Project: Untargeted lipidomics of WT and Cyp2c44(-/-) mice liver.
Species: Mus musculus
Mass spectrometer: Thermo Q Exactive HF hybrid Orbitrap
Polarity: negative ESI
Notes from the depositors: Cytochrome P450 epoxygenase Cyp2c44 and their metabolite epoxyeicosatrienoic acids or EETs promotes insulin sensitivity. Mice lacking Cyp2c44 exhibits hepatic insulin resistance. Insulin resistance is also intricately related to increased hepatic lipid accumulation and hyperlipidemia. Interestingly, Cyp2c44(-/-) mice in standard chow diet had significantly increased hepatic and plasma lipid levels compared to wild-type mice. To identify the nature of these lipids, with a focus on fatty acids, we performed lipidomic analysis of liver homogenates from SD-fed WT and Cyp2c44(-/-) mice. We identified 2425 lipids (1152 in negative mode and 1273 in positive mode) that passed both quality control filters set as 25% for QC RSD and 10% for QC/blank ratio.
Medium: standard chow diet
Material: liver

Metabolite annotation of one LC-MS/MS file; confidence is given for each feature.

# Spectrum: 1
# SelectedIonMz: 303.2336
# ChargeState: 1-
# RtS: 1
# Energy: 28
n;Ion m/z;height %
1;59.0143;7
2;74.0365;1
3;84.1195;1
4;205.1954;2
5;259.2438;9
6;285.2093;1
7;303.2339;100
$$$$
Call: Likely formula C20H32O2 ([M-H]-, ion C20H31O2-).
Annotated peaks: m/z 59.0143 C2H3O2-; m/z 259.2438 C19H31- (loss of CO2); m/z 303.2339 C20H31O2- precursor

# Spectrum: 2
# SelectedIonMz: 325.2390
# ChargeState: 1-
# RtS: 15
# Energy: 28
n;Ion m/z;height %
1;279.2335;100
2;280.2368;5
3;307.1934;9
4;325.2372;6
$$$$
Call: Ion formula C19H33O4-; adduct and structure open. Likely class: Fatty Acyls.
Annotated peaks: m/z 279.2335 C18H31O2- (loss of CH2O2); m/z 325.2372 C19H33O4- precursor

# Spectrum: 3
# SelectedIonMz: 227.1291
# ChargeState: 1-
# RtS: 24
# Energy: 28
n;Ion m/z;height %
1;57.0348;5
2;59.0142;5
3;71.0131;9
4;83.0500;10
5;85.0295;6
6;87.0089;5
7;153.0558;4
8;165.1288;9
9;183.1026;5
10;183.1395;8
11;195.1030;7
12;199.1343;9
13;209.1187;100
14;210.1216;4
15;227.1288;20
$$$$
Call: Ion formula C12H19O4-; adduct and structure open.
Annotated peaks: m/z 57.0348 C3H5O- (loss of C9H14O3); m/z 59.0142 C2H3O2- (loss of C10H16O2); m/z 71.0131 C3H3O2- (loss of C9H16O2); m/z 83.0500 C5H7O- (loss of C7H12O3); m/z 85.0295 C4H5O2- (loss of C8H14O2); m/z 87.0089 C3H3O3- (loss of C9H16O); m/z 153.0558 C8H9O3- (loss of C4H10O); m/z 165.1288 C11H17O- (loss of CH2O3); m/z 183.1026 C10H15O3- (loss of C2H4O); m/z 183.1395 C11H19O2- (loss of CO2); m/z 195.1030 C11H15O3- (loss of CH4O); m/z 199.1343 C11H19O3- (loss of CO); m/z 209.1187 C12H17O3- (loss of H2O); m/z 227.1288 C12H19O4- precursor

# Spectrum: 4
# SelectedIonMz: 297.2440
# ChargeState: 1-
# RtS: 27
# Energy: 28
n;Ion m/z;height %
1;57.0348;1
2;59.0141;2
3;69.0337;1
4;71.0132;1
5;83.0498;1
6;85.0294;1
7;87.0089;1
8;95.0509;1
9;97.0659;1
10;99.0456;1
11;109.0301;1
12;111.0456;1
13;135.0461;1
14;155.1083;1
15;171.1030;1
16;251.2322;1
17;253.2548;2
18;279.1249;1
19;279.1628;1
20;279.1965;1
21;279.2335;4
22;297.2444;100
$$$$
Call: Ion formula C18H33O3-; adduct and structure open.
Annotated peaks: m/z 57.0348 C3H5O-; m/z 59.0141 C2H3O2-; m/z 71.0132 C3H3O2-; m/z 83.0498 C5H7O-; m/z 85.0294 C4H5O2-; m/z 87.0089 C3H3O3-; m/z 95.0509 C6H7O-; m/z 97.0659 C6H9O-; m/z 99.0456 C5H7O2- (loss of C13H26O); m/z 109.0301 C6H5O2- (loss of C12H28O); m/z 111.0456 C6H7O2- (loss of C12H26O); m/z 155.1083 C9H15O2- (loss of C9H18O); m/z 171.1030 C9H15O3- (loss of C9H18); m/z 253.2548 C17H33O- (loss of CO2); m/z 279.2335 C18H31O2- (loss of H2O); m/z 297.2444 C18H33O3- precursor

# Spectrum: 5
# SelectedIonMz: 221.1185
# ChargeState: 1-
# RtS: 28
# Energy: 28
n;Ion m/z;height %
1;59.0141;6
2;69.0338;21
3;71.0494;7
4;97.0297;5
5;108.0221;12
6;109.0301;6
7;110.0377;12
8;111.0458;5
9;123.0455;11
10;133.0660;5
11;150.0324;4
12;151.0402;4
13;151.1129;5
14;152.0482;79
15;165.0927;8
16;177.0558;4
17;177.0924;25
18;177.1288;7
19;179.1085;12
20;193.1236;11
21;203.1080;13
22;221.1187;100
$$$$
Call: Ion formula C13H17O3-; adduct and structure open.
Annotated peaks: m/z 59.0141 C2H3O2- (loss of C11H14O); m/z 69.0338 C4H5O- (loss of C9H12O2); m/z 71.0494 C4H7O- (loss of C9H10O2); m/z 97.0297 C5H5O2- (loss of C8H12O); m/z 108.0221 C6H4O2-•; m/z 109.0301 C6H5O2- (loss of C7H12O); m/z 110.0377 C6H6O2-•; m/z 111.0458 C6H7O2- (loss of C7H10O); m/z 123.0455 C7H7O2- (loss of C6H10O); m/z 133.0660 C9H9O- (loss of C4H8O2); m/z 151.0402 C8H7O3- (loss of C5H10); m/z 151.1129 C10H15O- (loss of C3H2O2); m/z 152.0482 C8H8O3-•; m/z 165.0927 C10H13O2- (loss of C3H4O); m/z 177.0558 C10H9O3- (loss of C3H8); m/z 177.0924 C11H13O2- (loss of C2H4O); m/z 177.1288 C12H17O- (loss of CO2); m/z 179.1085 C11H15O2- (loss of C2H2O); m/z 193.1236 C12H17O2- (loss of CO); m/z 203.1080 C13H15O2- (loss of H2O); m/z 221.1187 C13H17O3- precursor

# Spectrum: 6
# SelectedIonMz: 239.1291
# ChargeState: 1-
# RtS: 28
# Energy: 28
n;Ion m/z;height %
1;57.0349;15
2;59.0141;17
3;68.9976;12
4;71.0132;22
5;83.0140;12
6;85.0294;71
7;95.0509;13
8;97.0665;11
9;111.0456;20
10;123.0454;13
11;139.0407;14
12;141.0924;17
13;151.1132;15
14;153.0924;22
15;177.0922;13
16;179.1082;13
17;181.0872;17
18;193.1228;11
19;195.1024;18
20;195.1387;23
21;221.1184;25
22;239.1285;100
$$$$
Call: Ion formula C13H19O4-; adduct and structure open.
Annotated peaks: m/z 57.0349 C3H5O- (loss of C10H14O3); m/z 59.0141 C2H3O2- (loss of C11H16O2); m/z 68.9976 C3HO2- (loss of C10H18O2); m/z 71.0132 C3H3O2- (loss of C10H16O2); m/z 83.0140 C4H3O2- (loss of C9H16O2); m/z 85.0294 C4H5O2- (loss of C9H14O2); m/z 95.0509 C6H7O- (loss of C7H12O3); m/z 97.0665 C6H9O- (loss of C7H10O3); m/z 111.0456 C6H7O2- (loss of C7H12O2); m/z 123.0454 C7H7O2- (loss of C6H12O2); m/z 139.0407 C7H7O3- (loss of C6H12O); m/z 141.0924 C8H13O2- (loss of C5H6O2); m/z 151.1132 C10H15O- (loss of C3H4O3); m/z 153.0924 C9H13O2- (loss of C4H6O2); m/z 177.0922 C11H13O2- (loss of C2H6O2); m/z 179.1082 C11H15O2- (loss of C2H4O2); m/z 181.0872 C10H13O3- (loss of C3H6O); m/z 193.1228 C12H17O2- (loss of CH2O2); m/z 195.1024 C11H15O3- (loss of C2H4O); m/z 195.1387 C12H19O2- (loss of CO2); m/z 221.1184 C13H17O3- (loss of H2O); m/z 239.1285 C13H19O4- precursor

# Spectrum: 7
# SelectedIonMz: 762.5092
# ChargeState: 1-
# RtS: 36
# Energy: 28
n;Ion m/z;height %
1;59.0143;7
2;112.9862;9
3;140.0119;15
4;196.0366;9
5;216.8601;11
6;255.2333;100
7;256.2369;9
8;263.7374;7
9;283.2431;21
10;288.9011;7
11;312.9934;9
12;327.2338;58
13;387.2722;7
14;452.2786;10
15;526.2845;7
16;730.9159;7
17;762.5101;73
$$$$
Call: phosphatidylethanolamine; PE 16:0_22:6; C43H74NO8P; [M-H]-.
Annotated peaks: m/z 59.0143 C2H3O2-; m/z 140.0119 C2H7NO4P-; m/z 255.2333 C16H31O2-; m/z 283.2431 C21H31-; m/z 327.2338 C22H31O2-; m/z 452.2786 C21H43NO7P-; m/z 762.5101 C43H73NO8P- precursor

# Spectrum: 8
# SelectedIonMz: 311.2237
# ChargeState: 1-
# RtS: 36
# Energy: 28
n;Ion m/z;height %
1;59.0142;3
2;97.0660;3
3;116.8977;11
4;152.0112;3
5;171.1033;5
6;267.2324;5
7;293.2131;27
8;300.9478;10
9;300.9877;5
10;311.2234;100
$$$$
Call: Ion formula C18H31O4-; adduct and structure open.
Annotated peaks: m/z 59.0142 C2H3O2-; m/z 97.0660 C6H9O-; m/z 171.1033 C9H15O3- (loss of C9H16O); m/z 267.2324 C17H31O2- (loss of CO2); m/z 293.2131 C18H29O3- (loss of H2O); m/z 311.2234 C18H31O4- precursor

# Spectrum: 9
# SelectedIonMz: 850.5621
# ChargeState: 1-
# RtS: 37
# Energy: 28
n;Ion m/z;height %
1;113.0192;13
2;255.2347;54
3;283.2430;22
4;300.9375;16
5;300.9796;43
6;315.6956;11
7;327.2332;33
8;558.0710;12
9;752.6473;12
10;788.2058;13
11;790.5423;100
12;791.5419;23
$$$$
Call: Lipid: PC 16:0_22:6 (C46H80NO8P, [M+HCOO]-).
Annotated peaks: m/z 283.2430 C21H31-; m/z 327.2332 C22H31O2-; m/z 790.5423 C45H77NO8P- (loss of C2H4O2)

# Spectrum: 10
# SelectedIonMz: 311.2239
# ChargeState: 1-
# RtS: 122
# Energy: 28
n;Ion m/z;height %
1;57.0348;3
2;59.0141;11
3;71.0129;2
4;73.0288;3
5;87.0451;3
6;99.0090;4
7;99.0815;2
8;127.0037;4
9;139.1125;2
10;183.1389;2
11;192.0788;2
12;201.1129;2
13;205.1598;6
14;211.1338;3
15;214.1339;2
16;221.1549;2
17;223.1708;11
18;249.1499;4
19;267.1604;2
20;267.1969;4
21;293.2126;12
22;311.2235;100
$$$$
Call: Ion formula C18H31O4-; adduct and structure open.
Annotated peaks: m/z 57.0348 C3H5O-; m/z 59.0141 C2H3O2-; m/z 73.0288 C3H5O2-; m/z 87.0451 C4H7O2-; m/z 99.0090 C4H3O3-; m/z 99.0815 C6H11O-; m/z 127.0037 C5H3O4- (loss of C13H28); m/z 139.1125 C9H15O- (loss of C9H16O3); m/z 183.1389 C11H19O2- (loss of C7H12O2); m/z 201.1129 C10H17O4- (loss of C8H14); m/z 205.1598 C14H21O- (loss of C4H10O3); m/z 211.1338 C12H19O3- (loss of C6H12O); m/z 221.1549 C14H21O2- (loss of C4H10O2); m/z 223.1708 C14H23O2- (loss of C4H8O2); m/z 249.1499 C15H21O3- (loss of C3H10O); m/z 267.1604 C15H23O4- (loss of C3H8); m/z 267.1969 C16H27O3- (loss of C2H4O); m/z 293.2126 C18H29O3- (loss of H2O); m/z 311.2235 C18H31O4- precursor

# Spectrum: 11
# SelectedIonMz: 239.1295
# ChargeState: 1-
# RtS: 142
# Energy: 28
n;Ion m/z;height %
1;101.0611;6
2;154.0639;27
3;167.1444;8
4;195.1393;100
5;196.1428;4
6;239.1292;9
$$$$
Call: Ion formula C13H19O4-; adduct and structure open.
Annotated peaks: m/z 101.0611 C5H9O2- (loss of C8H10O2); m/z 154.0639 C8H10O3-•; m/z 167.1444 C11H19O- (loss of C2O3); m/z 195.1393 C12H19O2- (loss of CO2); m/z 239.1292 C13H19O4- precursor

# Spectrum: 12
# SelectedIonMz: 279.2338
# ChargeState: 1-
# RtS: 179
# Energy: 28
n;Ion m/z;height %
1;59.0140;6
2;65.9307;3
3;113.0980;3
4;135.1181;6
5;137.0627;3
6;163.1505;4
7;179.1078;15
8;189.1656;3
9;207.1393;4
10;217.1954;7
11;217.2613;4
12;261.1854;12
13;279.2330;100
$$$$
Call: Likely formula C18H32O2 ([M-H]-, ion C18H31O2-).
Annotated peaks: m/z 59.0140 C2H3O2-; m/z 113.0980 C7H13O- (loss of C11H18O); m/z 135.1181 C10H15- (loss of C8H16O2); m/z 179.1078 C11H15O2- (loss of C7H16); m/z 189.1656 C14H21- (loss of C4H10O2); m/z 207.1393 C13H19O2- (loss of C5H12); m/z 279.2330 C18H31O2- precursor
